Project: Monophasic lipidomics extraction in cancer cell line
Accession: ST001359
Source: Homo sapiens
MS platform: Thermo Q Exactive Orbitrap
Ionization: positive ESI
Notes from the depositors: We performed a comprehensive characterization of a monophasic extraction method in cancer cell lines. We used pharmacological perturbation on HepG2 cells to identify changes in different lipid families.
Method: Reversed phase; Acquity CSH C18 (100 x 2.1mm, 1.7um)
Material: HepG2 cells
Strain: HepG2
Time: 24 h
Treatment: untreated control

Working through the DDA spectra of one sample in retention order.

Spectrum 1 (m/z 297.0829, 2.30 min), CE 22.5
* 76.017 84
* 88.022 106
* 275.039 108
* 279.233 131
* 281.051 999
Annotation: No confident match or formula.

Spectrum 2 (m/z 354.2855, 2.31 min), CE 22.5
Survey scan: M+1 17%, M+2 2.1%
* 59.049 77 (C3H7O+)
* 87.044 39
* 88.112 26
* 101.096 26
* 103.075 999 (C5H11O2+)
* 119.070 40 (C5H11O3+)
* 163.133 37
* 175.133 82 (C9H19O3+)
* 237.996 51
* 274.902 23
Annotation: Likely formula C17H36O6 ([M+NH4]+, ion C17H40NO6+).
Ranked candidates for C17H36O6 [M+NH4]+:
  CCCCOCCOCCOCOCCOCCOCCCC 0.28
  none of these 0.72

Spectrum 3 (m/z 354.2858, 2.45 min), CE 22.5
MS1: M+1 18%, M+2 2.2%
* 59.049 74 (C3H7O+)
* 87.044 41 (C4H7O2+)
* 101.096 31
* 103.075 999 (C5H11O2+)
* 119.070 52 (C5H11O3+)
* 163.133 48 (C8H19O3+)
* 175.133 89 (C9H19O3+)
* 237.996 66
* 256.891 30
Annotation: Likely formula C17H36O6 ([M+NH4]+, ion C17H40NO6+).
Ranked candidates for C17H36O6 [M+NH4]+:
  CCCCOCCOCCOCOCCOCCOCCCC 0.28
  none of these 0.72

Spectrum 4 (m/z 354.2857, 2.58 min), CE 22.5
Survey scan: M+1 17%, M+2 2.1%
* 59.049 51 (C3H7O+)
* 87.044 32
* 88.113 30
* 101.097 29
* 103.075 999 (C5H11O2+)
* 119.070 45 (C5H11O3+)
* 163.133 35
* 175.132 67 (C9H19O3+)
* 237.996 63
Annotation: Likely formula C17H36O6 ([M+NH4]+, ion C17H40NO6+). Class: Organooxygen compounds.
Ranked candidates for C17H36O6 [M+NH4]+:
  CCCCOCCOCCOCOCCOCCOCCCC 0.28
  none of these 0.72

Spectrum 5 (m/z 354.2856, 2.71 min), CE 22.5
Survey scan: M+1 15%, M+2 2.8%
* 59.049 45 (C3H7O+)
* 87.044 42 (C4H7O2+)
* 101.096 26
* 103.075 999 (C5H11O2+)
* 119.070 48 (C5H11O3+)
* 136.048 33
* 163.133 33
* 175.133 77 (C9H19O3+)
* 237.997 46
* 274.900 33
Annotation: Likely formula C17H36O6 ([M+NH4]+, ion C17H40NO6+).
Ranked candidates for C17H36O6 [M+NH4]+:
  CCCCOCCOCCOCOCCOCCOCCCC 0.28
  none of these 0.72

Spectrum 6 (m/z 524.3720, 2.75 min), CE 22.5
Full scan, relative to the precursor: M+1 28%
* 86.096 27
* 104.107 865 (C5H14NO+)
* 184.073 999 (C5H15NO4P+)
* 506.360 130 (C26H53NO6P+ (H2O lost))
* 524.371 631 (precursor)
Annotation: LPC 18:0, C26H54NO7P, [M+H]+; lysophosphatidylcholine by its class-specific fragments.

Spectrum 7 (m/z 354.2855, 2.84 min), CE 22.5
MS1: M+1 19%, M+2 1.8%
* 59.049 68 (C3H7O+)
* 87.044 41 (C4H7O2+)
* 88.112 24
* 103.075 999 (C5H11O2+)
* 119.070 54 (C5H11O3+)
* 163.133 47 (C8H19O3+)
* 175.133 71 (C9H19O3+)
* 237.996 70
* 256.890 35
* 272.863 29
* 274.901 52
Annotation: Likely formula C17H36O6 ([M+NH4]+, ion C17H40NO6+).
Ranked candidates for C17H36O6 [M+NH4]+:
  CCCCOCCOCCOCOCCOCCOCCCC 0.28
  none of these 0.72

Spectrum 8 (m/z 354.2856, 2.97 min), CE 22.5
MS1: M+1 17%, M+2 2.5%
* 59.049 61 (C3H7O+)
* 87.044 43 (C4H7O2+)
* 103.075 999 (C5H11O2+)
* 119.071 54 (C5H11O3+)
* 163.133 43 (C8H19O3+)
* 175.133 77 (C9H19O3+)
* 237.996 55
* 256.891 30
* 274.901 29
Annotation: Likely formula C17H36O6 ([M+NH4]+, ion C17H40NO6+).
Ranked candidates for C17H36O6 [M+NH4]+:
  CCCCOCCOCCOCOCCOCCOCCCC 0.28
  none of these 0.72

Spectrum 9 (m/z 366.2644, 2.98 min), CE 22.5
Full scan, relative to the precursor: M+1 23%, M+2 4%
* 88.112 999 (C5H14N+)
Annotation: The ion is C21H36NO4+.
Ranked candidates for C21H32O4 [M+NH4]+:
  CC(=O)C1(O)CCC2C3CCC4CC(O)CCC4(C)C3C(=O)CC21C 0.11
  none of these 0.89

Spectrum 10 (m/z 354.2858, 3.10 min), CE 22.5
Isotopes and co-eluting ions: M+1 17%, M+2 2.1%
* 59.049 74 (C3H7O+)
* 87.044 40 (C4H7O2+)
* 90.055 56
* 101.096 34
* 103.075 999 (C5H11O2+)
* 119.070 58 (C5H11O3+)
* 136.048 29
* 163.133 31
* 175.133 78 (C9H19O3+)
* 237.997 55
* 274.901 48
Annotation: Likely formula C17H36O6 ([M+NH4]+, ion C17H40NO6+).
Ranked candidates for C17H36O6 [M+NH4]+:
  CCCCOCCOCCOCOCCOCCOCCCC 0.28
  none of these 0.72

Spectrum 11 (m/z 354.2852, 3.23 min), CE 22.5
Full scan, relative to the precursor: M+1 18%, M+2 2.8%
* 59.049 59 (C3H7O+)
* 87.044 48 (C4H7O2+)
* 101.096 38
* 103.075 999 (C5H11O2+)
* 119.071 58 (C5H11O3+)
* 136.049 29
* 163.133 44 (C8H19O3+)
* 175.133 80 (C9H19O3+)
* 237.997 48
* 256.891 38
* 274.901 34
Annotation: Likely formula C17H36O6 ([M+NH4]+, ion C17H40NO6+). Class: Organooxygen compounds.
Ranked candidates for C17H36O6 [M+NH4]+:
  CCCCOCCOCCOCOCCOCCOCCCC 0.28
  none of these 0.72

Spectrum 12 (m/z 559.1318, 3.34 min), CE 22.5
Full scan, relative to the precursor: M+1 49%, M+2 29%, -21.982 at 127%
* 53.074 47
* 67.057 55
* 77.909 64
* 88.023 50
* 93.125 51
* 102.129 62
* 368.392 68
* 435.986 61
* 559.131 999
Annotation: Not annotated.

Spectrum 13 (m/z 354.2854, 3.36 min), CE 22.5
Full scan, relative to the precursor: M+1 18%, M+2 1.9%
* 59.049 60 (C3H7O+)
* 87.044 38
* 101.096 28
* 103.075 999 (C5H11O2+)
* 119.070 38
* 163.133 49 (C8H19O3+)
* 175.133 64 (C9H19O3+)
* 237.996 53
* 256.889 26
* 274.900 40
Annotation: Likely formula C17H36O6 ([M+NH4]+, ion C17H40NO6+). Class: Organooxygen compounds.
Ranked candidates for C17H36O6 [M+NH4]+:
  CCCCOCCOCCOCOCCOCCOCCCC 0.28
  none of these 0.72

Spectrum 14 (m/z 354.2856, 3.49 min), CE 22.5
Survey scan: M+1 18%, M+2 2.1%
* 59.049 57 (C3H7O+)
* 87.044 52 (C4H7O2+)
* 101.096 33
* 103.075 999 (C5H11O2+)
* 119.070 40 (C5H11O3+)
* 163.133 45 (C8H19O3+)
* 175.133 65 (C9H19O3+)
* 237.996 46
* 256.890 32
* 274.900 28
Annotation: Likely formula C17H36O6 ([M+NH4]+, ion C17H40NO6+). Class: Organooxygen compounds.
Ranked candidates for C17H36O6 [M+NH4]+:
  CCCCOCCOCCOCOCCOCCOCCCC 0.28
  none of these 0.72

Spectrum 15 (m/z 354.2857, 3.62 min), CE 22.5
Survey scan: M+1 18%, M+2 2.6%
* 59.050 56 (C3H7O+)
* 87.044 41 (C4H7O2+)
* 101.096 26
* 103.075 999 (C5H11O2+)
* 119.070 44 (C5H11O3+)
* 163.133 47 (C8H19O3+)
* 175.133 76 (C9H19O3+)
* 237.996 51
* 274.901 38
Annotation: Likely formula C17H36O6 ([M+NH4]+, ion C17H40NO6+).
Ranked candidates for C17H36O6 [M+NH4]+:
  CCCCOCCOCCOCOCCOCCOCCCC 0.28
  none of these 0.72

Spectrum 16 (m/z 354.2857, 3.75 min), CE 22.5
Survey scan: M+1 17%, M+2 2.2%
* 59.049 70 (C3H7O+)
* 87.044 47 (C4H7O2+)
* 103.075 999 (C5H11O2+)
* 119.070 44 (C5H11O3+)
* 163.133 36
* 175.133 77 (C9H19O3+)
* 237.996 58
* 256.891 37
* 274.900 60
Annotation: Likely formula C17H36O6 ([M+NH4]+, ion C17H40NO6+).
Ranked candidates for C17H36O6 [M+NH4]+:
  CCCCOCCOCCOCOCCOCCOCCCC 0.28
  none of these 0.72

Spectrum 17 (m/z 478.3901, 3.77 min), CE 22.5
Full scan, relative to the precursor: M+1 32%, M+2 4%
* 88.112 999 (C5H14N+)
* 102.128 33
Annotation: The ion is C29H52NO4+.

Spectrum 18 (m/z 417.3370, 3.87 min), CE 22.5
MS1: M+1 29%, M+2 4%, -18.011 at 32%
* 69.070 54 (C5H9+)
* 115.076 30 (C6H11O2+)
* 125.096 30 (C8H13O+)
* 161.133 21 (C12H17+)
* 255.211 127 (C19H27+)
* 273.191 25
* 273.221 999 (C19H29O+)
* 336.906 32
* 417.337 423 (precursor)
Annotation: Tentative: Tigogenin (C27H44O3, [M+H]+), C12(C)CCC3C(CCC4CC(O)CCC43C)C1CC1OC3(CCC(C)CO3)C(C)C12, or a close isomer.

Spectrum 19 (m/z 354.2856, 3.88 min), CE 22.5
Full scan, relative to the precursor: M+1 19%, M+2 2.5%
* 59.049 65 (C3H7O+)
* 87.044 40
* 103.075 999 (C5H11O2+)
* 119.070 47 (C5H11O3+)
* 163.133 33
* 175.133 72 (C9H19O3+)
* 237.997 44
* 256.891 37
* 274.901 45
Annotation: Likely formula C17H36O6 ([M+NH4]+, ion C17H40NO6+). Class: Organooxygen compounds.
Ranked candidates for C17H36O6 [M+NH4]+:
  CCCCOCCOCCOCOCCOCCOCCCC 0.28
  none of these 0.72

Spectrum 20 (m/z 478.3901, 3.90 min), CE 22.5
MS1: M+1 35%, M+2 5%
* 88.112 999 (C5H14N+)
Annotation: The ion is C29H52NO4+.

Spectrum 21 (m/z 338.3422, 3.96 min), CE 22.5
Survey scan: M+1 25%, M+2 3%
* 57.070 79 (C4H9+)
* 60.081 909 (C3H10N+)
* 83.086 95 (C6H11+)
* 95.085 97 (C7H11+)
* 100.076 90 (C5H10NO+)
* 111.117 116 (C8H15+)
* 142.949 140
* 321.317 381 (C22H41O+ (NH3 lost))
* 338.342 999 (precursor)
Annotation: The ion is C22H44NO+.

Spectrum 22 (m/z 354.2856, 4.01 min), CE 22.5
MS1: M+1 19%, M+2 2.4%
* 59.049 79 (C3H7O+)
* 87.044 56 (C4H7O2+)
* 103.075 999 (C5H11O2+)
* 119.070 56 (C5H11O3+)
* 163.133 44 (C8H19O3+)
* 175.133 62 (C9H19O3+)
* 237.997 34
* 256.891 43
* 274.902 27
Annotation: Likely formula C17H36O6 ([M+NH4]+, ion C17H40NO6+).
Ranked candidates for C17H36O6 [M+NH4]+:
  CCCCOCCOCCOCOCCOCCOCCCC 0.28
  none of these 0.72

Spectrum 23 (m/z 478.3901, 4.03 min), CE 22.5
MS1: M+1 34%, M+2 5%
* 88.112 999 (C5H14N+)
* 102.128 31
Annotation: The ion is C29H52NO4+.

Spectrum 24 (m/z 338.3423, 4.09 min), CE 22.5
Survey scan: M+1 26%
* 57.070 61 (C4H9+)
* 60.081 999 (C3H10N+)
* 71.086 60 (C5H11+)
* 81.070 65 (C6H9+)
* 86.060 52 (C4H8NO+)
* 95.086 63 (C7H11+)
* 97.101 62 (C7H13+)
* 101.060 96
* 111.117 99 (C8H15+)
* 120.864 55
* 128.107 53 (C7H14NO+)
* 303.304 266 (C22H39+ (H2O + NH3 lost))
* 321.316 260 (C22H41O+ (NH3 lost))
* 338.342 960 (precursor)
Annotation: Likely formula C22H43NO ([M+H]+, ion C22H44NO+).

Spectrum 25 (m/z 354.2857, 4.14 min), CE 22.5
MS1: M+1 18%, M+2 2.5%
* 59.049 63 (C3H7O+)
* 87.044 48 (C4H7O2+)
* 101.096 35
* 103.075 999 (C5H11O2+)
* 119.071 50 (C5H11O3+)
* 163.133 47 (C8H19O3+)
* 175.133 66 (C9H19O3+)
* 237.996 39
* 256.890 35
* 274.901 52
Annotation: Likely formula C17H36O6 ([M+NH4]+, ion C17H40NO6+). Class: Organooxygen compounds.
Ranked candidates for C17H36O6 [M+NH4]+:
  CCCCOCCOCCOCOCCOCCOCCCC 0.28
  none of these 0.72

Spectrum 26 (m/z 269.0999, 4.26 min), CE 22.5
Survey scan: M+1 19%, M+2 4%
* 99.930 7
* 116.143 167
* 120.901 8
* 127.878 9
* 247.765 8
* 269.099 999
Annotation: No annotation.

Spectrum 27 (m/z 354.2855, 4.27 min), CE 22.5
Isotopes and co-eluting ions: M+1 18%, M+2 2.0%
* 59.049 65 (C3H7O+)
* 87.044 48 (C4H7O2+)
* 88.112 30
* 103.075 999 (C5H11O2+)
* 119.070 45 (C5H11O3+)
* 163.133 37
* 175.133 83 (C9H19O3+)
* 237.996 46
* 256.889 29
* 274.901 42
Annotation: Likely formula C17H36O6 ([M+NH4]+, ion C17H40NO6+). Class: Organooxygen compounds.
Ranked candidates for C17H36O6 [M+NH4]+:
  CCCCOCCOCCOCOCCOCCOCCCC 0.28
  none of these 0.72

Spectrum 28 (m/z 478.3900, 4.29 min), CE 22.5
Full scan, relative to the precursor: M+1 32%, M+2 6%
* 88.112 999 (C5H14N+)
* 102.128 32
Annotation: The ion is C29H52NO4+.

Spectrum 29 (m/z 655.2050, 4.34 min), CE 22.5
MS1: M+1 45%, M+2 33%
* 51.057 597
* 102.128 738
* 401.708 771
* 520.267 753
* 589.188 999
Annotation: Not annotated.

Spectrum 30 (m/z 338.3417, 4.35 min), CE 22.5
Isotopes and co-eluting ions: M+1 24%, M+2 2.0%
* 57.070 70 (C4H9+)
* 60.081 609 (C3H10N+)
* 69.070 83 (C5H9+)
* 71.086 91 (C5H11+)
* 88.112 83 (C5H14N+)
* 95.086 90 (C7H11+)
* 97.101 94 (C7H13+)
* 101.060 79
* 111.117 88 (C8H15+)
* 114.091 85 (C6H12NO+)
* 121.101 79 (C9H13+)
* 303.305 279 (C22H39+ (H2O + NH3 lost))
* 321.315 378 (C22H41O+ (NH3 lost))
* 338.341 999 (precursor)
Annotation: Likely formula C22H43NO ([M+H]+, ion C22H44NO+).

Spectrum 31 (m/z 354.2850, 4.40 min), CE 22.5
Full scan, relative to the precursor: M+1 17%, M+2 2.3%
* 59.049 61 (C3H7O+)
* 87.044 41 (C4H7O2+)
* 88.112 27
* 103.075 999 (C5H11O2+)
* 119.070 57 (C5H11O3+)
* 163.133 38
* 175.133 81 (C9H19O3+)
* 237.997 43
* 274.900 31
Annotation: Likely formula C17H36O6 ([M+NH4]+, ion C17H40NO6+).
Ranked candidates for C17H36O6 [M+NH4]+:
  CCCCOCCOCCOCOCCOCCOCCCC 0.28
  none of these 0.72

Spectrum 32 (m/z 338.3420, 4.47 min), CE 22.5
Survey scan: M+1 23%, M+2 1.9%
* 60.081 520 (C3H10N+)
* 71.086 48 (C5H11+)
* 83.085 84 (C6H11+)
* 95.086 49 (C7H11+)
* 97.101 85 (C7H13+)
* 109.101 42 (C8H13+)
* 111.117 86 (C8H15+)
* 114.091 48 (C6H12NO+)
* 123.117 43 (C9H15+)
* 124.009 43
* 142.948 78
* 303.305 257 (C22H39+ (H2O + NH3 lost))
* 321.314 268 (C22H41O+ (NH3 lost))
* 338.341 999 (precursor)
Annotation: Likely formula C22H43NO ([M+H]+, ion C22H44NO+).

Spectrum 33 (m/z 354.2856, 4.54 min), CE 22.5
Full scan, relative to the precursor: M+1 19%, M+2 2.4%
* 59.049 64 (C3H7O+)
* 87.044 45 (C4H7O2+)
* 88.112 27
* 101.096 27
* 103.075 999 (C5H11O2+)
* 119.070 74 (C5H11O3+)
* 163.133 34
* 175.133 75 (C9H19O3+)
* 237.997 40
* 256.891 28
* 274.902 37
Annotation: Likely formula C17H36O6 ([M+NH4]+, ion C17H40NO6+).
Ranked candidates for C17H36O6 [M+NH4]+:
  CCCCOCCOCCOCOCCOCCOCCCC 0.28
  none of these 0.72
